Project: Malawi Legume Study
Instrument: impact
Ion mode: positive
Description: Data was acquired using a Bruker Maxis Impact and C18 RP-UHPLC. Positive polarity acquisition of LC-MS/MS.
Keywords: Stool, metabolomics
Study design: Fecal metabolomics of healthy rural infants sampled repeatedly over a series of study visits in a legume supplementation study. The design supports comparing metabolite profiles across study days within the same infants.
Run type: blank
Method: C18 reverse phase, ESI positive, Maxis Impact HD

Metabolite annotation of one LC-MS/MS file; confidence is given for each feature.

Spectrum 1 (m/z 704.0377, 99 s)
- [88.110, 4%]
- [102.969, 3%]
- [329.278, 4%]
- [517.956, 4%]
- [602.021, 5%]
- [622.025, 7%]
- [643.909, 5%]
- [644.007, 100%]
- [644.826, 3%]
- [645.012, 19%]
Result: Level 4: C18H20F3N3O21S | [M+H]+.

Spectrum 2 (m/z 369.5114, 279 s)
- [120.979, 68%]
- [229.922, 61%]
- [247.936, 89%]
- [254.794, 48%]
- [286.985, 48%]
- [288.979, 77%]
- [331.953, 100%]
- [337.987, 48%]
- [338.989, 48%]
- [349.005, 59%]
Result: Not annotated.

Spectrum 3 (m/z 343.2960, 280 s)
- [129.090, 11%]
- [151.089, 10%]
- [163.076, 20%] <C10H11O2+>
- [177.121, 12%]
- [240.232, 100%] <C15H30NO+>
- [241.236, 13%]
- [276.932, 13%]
- [307.188, 11%]
- [320.960, 10%]
- [331.214, 12%]
Result: The ion is C19H39N2O3+. Confidence 0.98.

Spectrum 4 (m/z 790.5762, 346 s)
- [168.036, 80%]
- [184.075, 100%] <C12H10NO+>
- [330.082, 46%]
- [344.923, 39%]
- [442.918, 36%]
- [633.475, 62%]
- [644.013, 49%]
- [741.060, 47%]
- [759.964, 49%]
- [787.651, 42%]
Result: Level 3: PC O-38:7 | C46H80NO7P | [M+H]+.

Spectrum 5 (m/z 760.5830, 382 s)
- [89.063, 6%]
- [184.045, 6%]
- [184.074, 100%] <C5H15NO4P+>
- [185.070, 6%]
- [270.901, 6%]
- [536.116, 9%]
- [602.019, 7%]
- [650.746, 6%]
- [653.794, 9%]
- [759.013, 6%]
Result: Fragments are those of a phosphatidylcholine. Mass fits PC 34:1, C42H82NO8P, as [M+H]+.

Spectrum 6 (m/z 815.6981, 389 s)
- [184.029, 12%]
- [184.072, 100%] <C5H15NO4P+>
- [230.955, 6%]
- [430.093, 7%]
- [552.544, 6%]
- [717.114, 5%]
- [738.917, 6%]
- [812.736, 8%]
- [813.666, 6%]
- [815.697, 29%] <C47H96N2O6P+ precursor>
Result: [M+H]+ of SM 42:1;O2, C47H95N2O6P (rule-based lipid annotation).

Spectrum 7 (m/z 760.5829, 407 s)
- [125.000, 3%]
- [175.135, 3%]
- [184.073, 100%] <C5H15NO4P+>
- [367.207, 3%]
- [404.054, 3%]
- [489.015, 4%]
- [757.571, 7%]
- [758.553, 7%]
- [759.038, 4%]
- [760.586, 35%] <C42H83NO8P+ precursor>
Result: [M+H]+ of PC 34:1, C42H82NO8P (rule-based lipid annotation).

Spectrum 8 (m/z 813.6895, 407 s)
- [184.011, 4%]
- [184.073, 100%] <C5H15NO4P+>
- [185.073, 6%]
- [197.151, 4%]
- [552.559, 4%]
- [553.547, 3%]
- [612.783, 4%]
- [760.576, 4%]
- [810.599, 6%]
- [813.680, 7%] <C47H94N2O6P+ precursor>
Result: Lipid: SM 42:2;O2 (C47H93N2O6P, [M+H]+). Sum composition; the individual chains are not resolved.

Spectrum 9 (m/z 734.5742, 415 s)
- [184.073, 100%] <C5H15NO4P+>
- [185.071, 7%]
- [204.150, 3%]
- [230.165, 3%]
- [300.844, 4%]
- [317.162, 3%]
- [596.059, 9%]
- [695.032, 3%]
- [732.602, 5%]
- [734.568, 23%] <C40H81NO8P+ precursor>
Result: Fragments are those of a phosphatidylcholine. Mass fits PC 32:0, C40H80NO8P, as [M+H]+.

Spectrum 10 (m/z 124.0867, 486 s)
- [83.041, 1%]
- [83.061, 3%] <C4H7N2+>
- [115.966, 1%]
- [116.973, 1%]
- [124.087, 100%] <C6H10N3+ precursor>
Result: The ion is C6H10N3+. Confidence 0.90.

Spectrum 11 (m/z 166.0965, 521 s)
- [84.043, 4%]
- [102.130, 4%]
- [107.060, 8%] <C6H7N2+>
- [109.007, 5%]
- [124.087, 63%] <C6H10N3+>
- [125.071, 8%] <C6H9N2O+>
- [142.968, 4%]
- [147.092, 4%]
- [148.087, 4%] <C8H10N3+>
- [166.097, 100%] <C8H12N3O+ precursor>
Result: Ion C8H12N3O+, likely [M+H]+ of C8H11N3O; structure open. Confidence 0.95.
